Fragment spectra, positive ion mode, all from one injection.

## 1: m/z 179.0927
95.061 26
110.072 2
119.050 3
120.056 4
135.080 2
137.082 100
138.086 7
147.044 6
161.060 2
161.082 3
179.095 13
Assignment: Tentative composition C8H11N4O+. Estimated probability 0.80. Observed at 0.0 min.
Fragment ions: 179.095: C8H11N4O+ (precursor) | 137.082: C6H9N4+ (loss of C2H2O) | 120.056: C6H6N3+ (loss of C2H5NO) | 95.061: C5H7N2+ (loss of C3H4N2O)

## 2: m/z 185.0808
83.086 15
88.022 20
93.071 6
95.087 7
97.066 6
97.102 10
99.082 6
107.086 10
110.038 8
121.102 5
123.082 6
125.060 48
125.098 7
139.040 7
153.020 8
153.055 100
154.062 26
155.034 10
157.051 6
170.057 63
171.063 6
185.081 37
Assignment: C9H13O4+; most likely C9H12O4 as [M+H]+. No structure assigned. Class: Phenols. Estimated probability 0.99. Observed at 0.1 min.
Fragment ions: 185.081: C9H13O4+ (precursor) | 170.057: C8H10O4+• | 155.034: C7H7O4+ (loss of C2H6) | 154.062: C8H10O3+• | 153.055: C8H9O3+ (loss of CH4O) | 139.040: C7H7O3+ (loss of C2H6O) | 125.060: C7H9O2+ (loss of C2H4O2) | 107.086: C8H11+ (loss of CH2O4) | 97.102: C7H13+ (loss of C2O4) | 83.086: C6H11+ (loss of C3H2O4)

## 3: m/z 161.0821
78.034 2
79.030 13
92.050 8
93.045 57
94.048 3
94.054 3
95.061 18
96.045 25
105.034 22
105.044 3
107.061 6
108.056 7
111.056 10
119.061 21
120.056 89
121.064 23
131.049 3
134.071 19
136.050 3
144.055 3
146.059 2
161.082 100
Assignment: Composition C8H9N4+; not identified further. Estimated probability 0.97. Observed at 0.1 min.
Fragment ions: 161.082: C8H9N4+ (precursor) | 134.071: C7H8N3+ (loss of HCN) | 121.064: C6H7N3+• | 120.056: C6H6N3+ (loss of C2H3N) | 119.061: C7H7N2+ (loss of CH2N2) | 108.056: C5H6N3+ (loss of C3H3N) | 107.061: C6H7N2+ (loss of C2H2N2) | 95.061: C5H7N2+ (loss of C3H2N2) | 93.045: C5H5N2+ (loss of C3H4N2) | 92.050: C6H6N+ (loss of C2H3N3) | 79.030: C4H3N2+ (loss of C4H6N2)

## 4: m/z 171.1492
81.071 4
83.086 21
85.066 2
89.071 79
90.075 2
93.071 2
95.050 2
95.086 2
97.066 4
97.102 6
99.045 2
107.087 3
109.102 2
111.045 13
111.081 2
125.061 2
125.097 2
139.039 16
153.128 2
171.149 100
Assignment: C9H19N2O+; most likely C9H18N2O as [M+H]+. No structure assigned. Estimated probability 0.91. Observed at 0.5 min.
Fragment ions: 171.149: C9H19N2O+ (precursor) | 97.066: C6H9O+ (loss of C3H10N2) | 89.071: C3H9N2O+ (loss of C6H10) | 83.086: C6H11+ (loss of C3H8N2O)
Ranked candidates for C9H18N2O [M+H]+: 3-Cyclohexyl-1,1-dimethylurea, CN(C)C(=O)NC1CCCCC1: 0.25 | 1-Cyclohexyl-3-ethylurea, CCNC(=O)NC1CCCCC1: 0.05 | other: 0.70

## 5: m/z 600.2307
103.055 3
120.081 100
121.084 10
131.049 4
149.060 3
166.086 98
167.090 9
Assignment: Unknown. Observed at 0.6 min.

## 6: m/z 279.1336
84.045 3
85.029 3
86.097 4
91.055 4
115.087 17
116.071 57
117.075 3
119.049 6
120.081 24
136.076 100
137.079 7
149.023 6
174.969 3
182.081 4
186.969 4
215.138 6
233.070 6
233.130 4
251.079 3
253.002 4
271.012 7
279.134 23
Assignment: Level 3: C14H18N2O4 | [M+H]+ | tyrosyl-proline or isomer | NC(Cc1ccc(O)cc1)C(=O)N1CCCC1C(=O)O. (Carboxylic acids and derivatives). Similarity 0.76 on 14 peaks. Observed at 0.6 min.
Fragment ions: 279.134: C14H19N2O4+ (precursor) | 149.023: C8H5O3+ (loss of C6H14N2O) | 136.076: C8H10NO+ (loss of C6H9NO3) | 120.081: C8H10N+ (loss of C6H9NO4) | 119.049: C8H7O+ (loss of C6H12N2O3) | 116.071: C5H10NO2+ (loss of C9H9NO2) | 91.055: C7H7+ (loss of C7H12N2O4) | 86.097: C5H12N+ (loss of C9H7NO4) | 85.029: C4H5O2+ (loss of C10H14N2O2) | 84.045: C4H6NO+ (loss of C10H13NO3)

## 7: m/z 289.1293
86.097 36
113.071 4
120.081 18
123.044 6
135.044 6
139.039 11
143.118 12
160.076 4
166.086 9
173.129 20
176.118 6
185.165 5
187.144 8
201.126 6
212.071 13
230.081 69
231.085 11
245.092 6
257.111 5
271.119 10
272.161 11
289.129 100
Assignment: C14H17N4O3+; most likely C14H16N4O3 as [M+H]+. No structure assigned. Estimated probability 0.77. Observed at 0.6 min.
Fragment ions: 289.129: C14H17N4O3+ (precursor) | 271.119: C14H15N4O2+ (loss of H2O) | 245.092: C13H13N2O3+ (loss of CH4N2) | 230.081: C13H12NO3+ (loss of CH5N3) | 212.071: C13H10NO2+ (loss of CH7N3O) | 176.118: C10H14N3+ (loss of C4H3NO3) | 166.086: C9H12NO2+ (loss of C5H5N3O) | 160.076: C10H10NO+ (loss of C4H7N3O2) | 139.039: C7H7O3+ (loss of C7H10N4) | 135.044: C8H7O2+ (loss of C6H10N4O) | 123.044: C7H7O2+ (loss of C7H10N4O) | 120.081: C8H10N+ (loss of C6H7N3O3) | 113.071: C5H9N2O+ (loss of C9H8N2O2) | 86.097: C5H12N+

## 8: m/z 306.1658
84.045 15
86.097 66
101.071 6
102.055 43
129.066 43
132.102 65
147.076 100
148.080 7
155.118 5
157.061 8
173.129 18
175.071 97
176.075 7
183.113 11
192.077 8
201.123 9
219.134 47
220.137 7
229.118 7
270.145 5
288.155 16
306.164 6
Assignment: C12H24N3O6+; most likely C12H23N3O6 as [M+H]+. No structure assigned. Class: Polypeptides. Estimated probability 0.98. Observed at 0.6 min.
Fragment ions: 306.164: C12H24N3O6+ (precursor) | 288.155: C12H22N3O5+ (loss of H2O) | 270.145: C12H20N3O4+ (loss of 2 H2O) | 229.118: C10H17N2O4+ (loss of C2H7NO2) | 219.134: C9H19N2O4+ (loss of C3H5NO2) | 201.123: C9H17N2O3+ (loss of C3H7NO3) | 192.077: C9H10N3O2+ (loss of C3H14O4) | 183.113: C9H15N2O2+ (loss of C3H9NO4) | 175.071: C6H11N2O4+ (loss of C6H13NO2) | 173.129: C8H17N2O2+ (loss of C4H7NO4) | 157.061: C6H9N2O3+ (loss of C6H15NO3) | 155.118: C8H15N2O+ (loss of C4H9NO5) | 147.076: C5H11N2O3+ (loss of C7H13NO3) | 132.102: C6H14NO2+ (loss of C6H10N2O4) | 129.066: C5H9N2O2+ (loss of C7H15NO4) | 102.055: C4H8NO2+ | 101.071: C4H9N2O+ | 86.097: C5H12N+ | 84.045: C4H6NO+
Ranked candidates for C12H23N3O6 [M+H]+: Ser-Ser-Leu, CC(C)CC(NC(=O)C(CO)NC(=O)C(N)CO)C(=O)O: 0.49 | Ser-Ser-Ile, CCC(C)C(NC(=O)C(CO)NC(=O)C(N)CO)C(=O)O: 0.10 | other: 0.41

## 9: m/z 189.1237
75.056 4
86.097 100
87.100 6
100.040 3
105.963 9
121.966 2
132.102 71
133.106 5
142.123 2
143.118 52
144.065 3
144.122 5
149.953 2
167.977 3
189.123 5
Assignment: Composition C8H17N2O3+; not identified further. Class: Carboxylic acids and derivatives. Estimated probability 1.00. Observed at 0.7 min.
Fragment ions: 189.123: C8H17N2O3+ (precursor) | 143.118: C7H15N2O+ (loss of CH2O2) | 132.102: C6H14NO2+ (loss of C2H3NO) | 86.097: C5H12N+ (loss of C3H5NO3)

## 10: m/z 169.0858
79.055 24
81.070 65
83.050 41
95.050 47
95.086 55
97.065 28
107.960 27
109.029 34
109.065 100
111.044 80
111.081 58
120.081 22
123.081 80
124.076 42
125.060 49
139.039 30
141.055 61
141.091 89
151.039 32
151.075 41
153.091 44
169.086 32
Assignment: Precursor ion composition C9H13O3+; no structure assigned. Observed at 0.7 min.
Fragment ions: 169.086: C9H13O3+ (precursor) | 151.075: C9H11O2+ (loss of H2O) | 141.091: C8H13O2+ (loss of CO) | 141.055: C7H9O3+ (loss of C2H4) | 139.039: C7H7O3+ (loss of C2H6) | 125.060: C7H9O2+ (loss of C2H4O) | 111.081: C7H11O+ (loss of C2H2O2) | 111.044: C6H7O2+ (loss of C3H6O) | 109.065: C7H9O+ (loss of C2H4O2) | 109.029: C6H5O2+ (loss of C3H8O) | 97.065: C6H9O+ (loss of C3H4O2) | 95.086: C7H11+ (loss of C2H2O3) | 95.050: C6H7O+ (loss of C3H6O2) | 83.050: C5H7O+ (loss of C4H6O2) | 81.070: C6H9+ (loss of C3H4O3) | 79.055: C6H7+ (loss of C3H6O3)

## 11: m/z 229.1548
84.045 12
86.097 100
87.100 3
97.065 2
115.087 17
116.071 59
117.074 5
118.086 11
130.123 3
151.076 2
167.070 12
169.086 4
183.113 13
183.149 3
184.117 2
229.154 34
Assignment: C11H21N2O3+; most likely C11H20N2O3 as [M+H]+. No structure assigned. Class: Carboxylic acids and derivatives. Estimated probability 0.96. Observed at 0.7 min.
Fragment ions: 229.154: C11H21N2O3+ (precursor) | 183.113: C9H15N2O2+ (loss of C2H6O) | 118.086: C5H12NO2+ (loss of C6H9NO) | 116.071: C5H10NO2+ (loss of C6H11NO) | 115.087: C5H11N2O+ (loss of C6H10O2) | 86.097: C5H12N+ (loss of C6H9NO3) | 84.045: C4H6NO+ (loss of C7H15NO2)
Ranked candidates for C11H20N2O3 [M+H]+: Leucylproline, CC(C)CC(N)C(=O)N1CCCC1C(=O)O: 0.09 | H-Ile-Pro-OH, CCC(C)C(N)C(=O)N1CCCC1C(=O)O: 0.03 | other: 0.88

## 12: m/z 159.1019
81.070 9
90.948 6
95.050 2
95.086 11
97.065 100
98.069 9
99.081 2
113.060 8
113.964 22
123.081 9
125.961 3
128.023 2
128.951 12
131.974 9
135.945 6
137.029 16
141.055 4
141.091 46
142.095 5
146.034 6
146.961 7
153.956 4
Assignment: Composition C8H15O3+; not identified further. Estimated probability 0.98. Observed at 0.8 min.
Fragment ions: 141.091: C8H13O2+ (loss of H2O) | 113.060: C6H9O2+ (loss of C2H6O) | 97.065: C6H9O+ (loss of C2H6O2) | 95.086: C7H11+ (loss of CH2O2 + H2O) | 81.070: C6H9+ (loss of C2H6O3)

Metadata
Listed for the study as a whole: Homo sapiens, environmental samples
Instrument: Orbitrap (Q-Exactive)
Preparation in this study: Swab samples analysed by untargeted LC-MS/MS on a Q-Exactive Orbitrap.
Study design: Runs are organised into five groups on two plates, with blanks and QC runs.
Material: swab
Repository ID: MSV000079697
